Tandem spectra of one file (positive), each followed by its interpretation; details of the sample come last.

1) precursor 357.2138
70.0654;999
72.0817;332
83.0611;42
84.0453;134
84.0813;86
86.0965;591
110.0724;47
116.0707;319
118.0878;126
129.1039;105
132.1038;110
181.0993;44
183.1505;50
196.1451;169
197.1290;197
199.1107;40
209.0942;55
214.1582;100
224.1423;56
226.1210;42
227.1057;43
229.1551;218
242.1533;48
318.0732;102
C16H29N4O5+; most likely C16H28N4O5 as [M+H]+. No structure assigned. Likely class: Carboxylic acids and derivatives. RT = 1.6 min.
Peak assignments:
  70.0654 = C4H8N+
  72.0817 = C4H10N+
  83.0611 = C4H7N2+
  84.0453 = C4H6NO+
  84.0813 = C5H10N+
  86.0965 = C5H12N+
  116.0707 = C5H10NO2+
  183.1505 = C10H19N2O+
  196.1451 = C10H18N3O+
  197.1290 = C10H17N2O2+
  199.1107 = C14H15O+
  214.1582 = C15H20N+
  229.1551 = C11H21N2O3+
Structure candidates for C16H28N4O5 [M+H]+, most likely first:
  Gln-Leu-Pro, CC(C)CC(NC(=O)C(N)CCC(N)=O)C(=O)N1CCCC1C(=O)O, p=0.12
  Gln-Ile-Pro, CCC(C)C(NC(=O)C(N)CCC(N)=O)C(=O)N1CCCC1C(=O)O, p=0.08
  not listed, p=0.80

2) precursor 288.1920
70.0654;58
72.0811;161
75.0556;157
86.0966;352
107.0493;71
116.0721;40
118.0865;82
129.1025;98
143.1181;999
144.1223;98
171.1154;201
C13H26N3O4+; most likely C13H25N3O4 as [M+H]+. No structure assigned. RT = 1.7 min.
Peak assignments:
  70.0654 = C4H8N+
  72.0811 = C4H10N+
  75.0556 = C2H7N2O+
  86.0966 = C5H12N+
  107.0493 = C7H7O+
  118.0865 = C5H12NO2+
  129.1025 = C6H13N2O+
  143.1181 = C7H15N2O+
Structure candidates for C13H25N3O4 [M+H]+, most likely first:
  Gly-Ile-Val, CCC(C)C(NC(=O)CN)C(=O)NC(C(=O)O)C(C)C, p=0.23
  Gly-Leu-Val, CC(C)CC(NC(=O)CN)C(=O)NC(C(=O)O)C(C)C, p=0.07
  not listed, p=0.70

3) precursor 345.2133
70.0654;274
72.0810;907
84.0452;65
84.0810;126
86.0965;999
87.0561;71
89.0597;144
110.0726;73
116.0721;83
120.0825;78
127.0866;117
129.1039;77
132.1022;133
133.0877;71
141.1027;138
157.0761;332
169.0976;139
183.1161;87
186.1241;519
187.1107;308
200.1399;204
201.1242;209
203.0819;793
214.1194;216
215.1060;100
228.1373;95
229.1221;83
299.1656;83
C15H29N4O5+; most likely C15H28N4O5 as [M+H]+. No structure assigned. Likely class: Polypeptides. RT = 1.8 min.
Peak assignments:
  70.0654 = C4H8N+
  72.0810 = C4H10N+
  84.0452 = C4H6NO+
  84.0810 = C5H10N+
  86.0965 = C5H12N+
  87.0561 = C3H7N2O+
  89.0597 = C4H9O2+
  127.0866 = C6H11N2O+
  132.1022 = C6H14NO2+
  141.1027 = C7H13N2O+
  157.0761 = C10H9N2+
  169.0976 = C8H13N2O2+
  186.1241 = C8H16N3O2+
  200.1399 = C9H18N3O2+
  201.1242 = C9H17N2O3+
  214.1194 = C9H16N3O3+
Structure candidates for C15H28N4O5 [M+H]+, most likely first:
  Leu-Asn-Val, CC(C)CC(N)C(=O)NC(CC(N)=O)C(=O)NC(C(=O)O)C(C)C, p=0.11
  Ile-Asn-Val, CCC(C)C(N)C(=O)NC(CC(N)=O)C(=O)NC(C(=O)O)C(C)C, p=0.10
  not listed, p=0.79

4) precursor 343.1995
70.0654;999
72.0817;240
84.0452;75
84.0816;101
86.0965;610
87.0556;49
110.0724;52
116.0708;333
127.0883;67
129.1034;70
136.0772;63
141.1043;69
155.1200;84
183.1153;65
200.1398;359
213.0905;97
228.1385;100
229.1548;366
C15H27N4O5+; most likely C15H26N4O5 as [M+H]+. No structure assigned. Likely class: Carboxylic acids and derivatives. RT = 1.6 min.
Peak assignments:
  70.0654 = C4H8N+
  72.0817 = C4H10N+
  84.0452 = C4H6NO+
  84.0816 = C5H10N+
  86.0965 = C5H12N+
  87.0556 = C3H7N2O+
  116.0708 = C5H10NO2+
  200.1398 = C9H18N3O2+
  228.1385 = C13H16N4+•
  229.1548 = C11H21N2O3+
Structure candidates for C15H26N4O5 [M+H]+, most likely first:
  Asn-Ile-Pro, CCC(C)C(NC(=O)C(N)CC(N)=O)C(=O)N1CCCC1C(=O)O, p=0.12
  Asn-Leu-Pro, CC(C)CC(NC(=O)C(N)CC(N)=O)C(=O)N1CCCC1C(=O)O, p=0.06
  not listed, p=0.82

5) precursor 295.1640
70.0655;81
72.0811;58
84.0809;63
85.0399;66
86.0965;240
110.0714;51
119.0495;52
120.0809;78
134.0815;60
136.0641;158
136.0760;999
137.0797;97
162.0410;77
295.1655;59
C15H22N2O4, [M+H]+: H-Tyr-Leu-OH or an isomer (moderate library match). CC(C)CC(NC(=O)C(N)Cc1ccc(O)cc1)C(=O)O. RT = 1.8 min.
Peak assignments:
  70.0655 = C4H8N+
  72.0811 = C4H10N+
  84.0809 = C5H10N+
  86.0965 = C5H12N+
  119.0495 = C8H7O+
  120.0809 = C8H10N+
  136.0760 = C8H10NO+
  295.1655 = precursor

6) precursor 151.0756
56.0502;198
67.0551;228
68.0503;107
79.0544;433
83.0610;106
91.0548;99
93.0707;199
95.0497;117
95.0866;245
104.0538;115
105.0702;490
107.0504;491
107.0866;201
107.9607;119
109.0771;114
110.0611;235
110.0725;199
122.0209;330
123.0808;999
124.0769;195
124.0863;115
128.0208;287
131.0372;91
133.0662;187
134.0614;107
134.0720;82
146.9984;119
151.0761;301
Composition C9H11O2+; not identified further. RT = 1.8 min.
Peak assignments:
  67.0551 = C5H7+ loss of C4H4O2
  79.0544 = C6H7+ loss of C3H4O2
  91.0548 = C7H7+ loss of C2H4O2
  93.0707 = C7H9+ loss of C2H2O2
  95.0497 = C6H7O+ loss of C3H4O
  95.0866 = C7H11+ loss of C2O2
  105.0702 = C8H9+ loss of CH2O2
  107.0866 = C8H11+ loss of CO2
  123.0808 = C8H11O+ loss of CO
  151.0761 = precursor

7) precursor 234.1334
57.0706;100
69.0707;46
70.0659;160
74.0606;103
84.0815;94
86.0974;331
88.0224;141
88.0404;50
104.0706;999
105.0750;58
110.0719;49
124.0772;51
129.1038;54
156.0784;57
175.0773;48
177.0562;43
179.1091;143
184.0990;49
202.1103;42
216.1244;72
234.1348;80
C10H20NO5+; most likely C10H19NO5 as [M+H]+. No structure assigned. RT = 1.6 min.
Peak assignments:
  57.0706 = C4H9+
  69.0707 = C5H9+
  70.0659 = C4H8N+
  74.0606 = C3H8NO+
  84.0815 = C5H10N+
  86.0974 = C5H12N+
  88.0404 = C3H6NO2+
  104.0706 = C4H10NO2+
  216.1244 = C10H18NO4+ loss of H2O
  234.1348 = precursor
Structure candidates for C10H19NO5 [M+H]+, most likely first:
  Hopantenic acid, CC(C)(CO)C(O)C(=O)NCCCC(=O)O, p=0.16
  CC(CNC(=O)C(O)C(C)(C)CO)C(=O)O, p=0.04
  Methyl pantothenate, COC(=O)CCNC(=O)C(O)C(C)(C)CO, p=0.04
  not listed, p=0.76

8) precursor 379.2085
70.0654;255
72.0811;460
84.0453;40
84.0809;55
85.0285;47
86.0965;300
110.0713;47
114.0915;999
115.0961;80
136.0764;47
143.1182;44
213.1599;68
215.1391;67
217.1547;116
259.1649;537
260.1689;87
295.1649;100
C16H31N2O8+; most likely C16H30N2O8 as [M+H]+. No structure assigned. RT = 1.9 min.
Peak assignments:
  70.0654 = C4H8N+
  72.0811 = C4H10N+
  84.0453 = C4H6NO+
  84.0809 = C5H10N+
  85.0285 = C4H5O2+
  86.0965 = C5H12N+
  114.0915 = C6H12NO+
  136.0764 = C8H10NO+
  143.1182 = C7H15N2O+
  213.1599 = C11H21N2O2+
  215.1391 = C10H19N2O3+
  217.1547 = C10H21N2O3+
  259.1649 = C12H23N2O4+
  295.1649 = C15H23N2O4+ loss of CH8O4

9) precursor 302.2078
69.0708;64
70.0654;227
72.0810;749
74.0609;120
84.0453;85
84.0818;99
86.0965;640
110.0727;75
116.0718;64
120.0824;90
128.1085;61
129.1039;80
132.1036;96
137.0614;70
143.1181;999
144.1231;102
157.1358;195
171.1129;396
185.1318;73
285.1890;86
C14H28N3O4+; most likely C14H27N3O4 as [M+H]+. No structure assigned. RT = 1.8 min.
Peak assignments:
  69.0708 = C5H9+
  70.0654 = C4H8N+
  72.0810 = C4H10N+
  74.0609 = C3H8NO+
  84.0453 = C4H6NO+
  84.0818 = C5H10N+
  86.0965 = C5H12N+
  143.1181 = C7H15N2O+
  171.1129 = C8H15N2O2+
Structure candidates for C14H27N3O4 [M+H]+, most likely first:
  Ala-Val-Ile, CCC(C)C(NC(=O)C(NC(=O)C(C)N)C(C)C)C(=O)O, p=0.17
  Ala-Val-Leu, CC(C)CC(NC(=O)C(NC(=O)C(C)N)C(C)C)C(=O)O, p=0.12
  not listed, p=0.71

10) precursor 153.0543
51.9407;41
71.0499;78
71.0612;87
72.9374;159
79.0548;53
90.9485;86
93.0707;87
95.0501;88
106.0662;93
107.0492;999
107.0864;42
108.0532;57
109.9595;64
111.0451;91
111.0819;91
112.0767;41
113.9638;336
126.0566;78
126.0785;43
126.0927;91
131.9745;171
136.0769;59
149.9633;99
C8H9O3+; most likely C8H8O3 as [M+H]+. No structure assigned. RT = 1.6 min.
Peak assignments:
  71.0499 = C4H7O+ loss of C4H2O2
  79.0548 = C6H7+ loss of C2H2O3
  95.0501 = C6H7O+ loss of C2H2O2
  107.0492 = C7H7O+ loss of CH2O2
  111.0451 = C6H7O2+ loss of C2H2O
Structure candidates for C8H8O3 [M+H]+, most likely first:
  3-Hydroxyphenylacetic acid, O=C(O)Cc1cccc(O)c1, p=0.11
  4-hydroxyphenylacetic acid, O=C(O)Cc1ccc(O)cc1, p=0.08
  Phenoxyacetic acid, O=C(O)COc1ccccc1, p=0.03
  2-Hydroxyphenylacetic acid, O=C(O)Cc1ccccc1O, p=0.03
  not listed, p=0.75

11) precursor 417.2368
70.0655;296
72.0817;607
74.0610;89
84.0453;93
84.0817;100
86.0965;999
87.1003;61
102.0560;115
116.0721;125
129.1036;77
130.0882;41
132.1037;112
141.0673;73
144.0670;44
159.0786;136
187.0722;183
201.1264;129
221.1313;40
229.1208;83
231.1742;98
C18H33N4O7+; most likely C18H32N4O7 as [M+H]+. No structure assigned. RT = 1.9 min.
Peak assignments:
  70.0655 = C4H8N+
  72.0817 = C4H10N+
  74.0610 = C3H8NO+
  84.0453 = C4H6NO+
  84.0817 = C5H10N+
  86.0965 = C5H12N+
  102.0560 = C4H8NO2+
  159.0786 = C9H9N3+•
  187.0722 = C7H11N2O4+
  231.1742 = C16H23O+

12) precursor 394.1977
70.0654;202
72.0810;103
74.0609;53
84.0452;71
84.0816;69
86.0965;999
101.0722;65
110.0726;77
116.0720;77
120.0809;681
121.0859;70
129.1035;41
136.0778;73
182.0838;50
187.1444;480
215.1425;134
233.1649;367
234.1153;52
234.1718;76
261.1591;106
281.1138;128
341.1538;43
C19H28N3O6+; most likely C19H27N3O6 as [M+H]+. No structure assigned. Likely class: Carboxylic acids and derivatives. RT = 1.9 min.
Peak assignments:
  70.0654 = C4H8N+
  72.0810 = C4H10N+
  74.0609 = C3H8NO+
  84.0452 = C4H6NO+
  84.0816 = C5H10N+
  86.0965 = C5H12N+
  120.0809 = C8H10N+
  187.1444 = C9H19N2O2+
  215.1425 = C15H19O+
  233.1649 = C14H21N2O+
  261.1591 = C15H21N2O2+
  281.1138 = C13H17N2O5+
Structure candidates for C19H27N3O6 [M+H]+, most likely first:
  Ile-Phe-Asp, CCC(C)C(N)C(=O)NC(Cc1ccccc1)C(=O)NC(CC(=O)O)C(=O)O, p=0.51
  Leu-Phe-Asp, CC(C)CC(N)C(=O)NC(Cc1ccccc1)C(=O)NC(CC(=O)O)C(=O)O, p=0.09
  not listed, p=0.40

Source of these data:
Sample origin: Mus musculus
Acquired on: Q-Exactive
Preparation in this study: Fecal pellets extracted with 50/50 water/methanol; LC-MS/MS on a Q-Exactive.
Time: collection 16
Setting: In chamber
Extract: 50/50 water/methanol
Treatment: intermittent hypoxia (IHH)
Genotype: LDLR knockout
Latitude and longitude as deposited: 32.84 N, 117.26 W
Cage: 1
Dose: 8 weeks
Material: feces
Medium: high-fat diet
Dataset: Mouse Fecal Metabolites
Keywords: Mouse, Fecal, Feces
